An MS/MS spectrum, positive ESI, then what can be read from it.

{"title": "F1", "prec_mz": 700.1180, "charge": "1+", "x": [105.071, 112.900, 116.099, 117.841, 123.149, 128.958, 129.105, 148.075, 150.066, 165.091, 166.095, 265.978, 329.745, 330.173, 352.155, 354.160, 521.251, 537.422], "rel_int": [5, 6, 5, 6, 5, 5, 5, 5, 12, 100, 17, 5, 4, 5, 4, 4, 5, 4], "label": ["", "", "", "", "", "CH2ClO5+", "", "C9H10NO+", "", "", "", "", "", "", "", "", "", ""]}
-> Formula only (level 4): C25H28ClF2N3O16, [M+H]+. It comes off at 4.5 min.

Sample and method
Mass spectrometer: maXis
Preparation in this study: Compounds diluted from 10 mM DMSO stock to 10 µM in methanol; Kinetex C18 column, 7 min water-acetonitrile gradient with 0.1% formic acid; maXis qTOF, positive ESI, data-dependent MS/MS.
This injection: run type: standard; method: Bruker maXis qTOF, positive ESI, C18 reversed phase LC-MS/MS; material: natural product library compound MLS001049027
Data set: NIH Natural Products Library
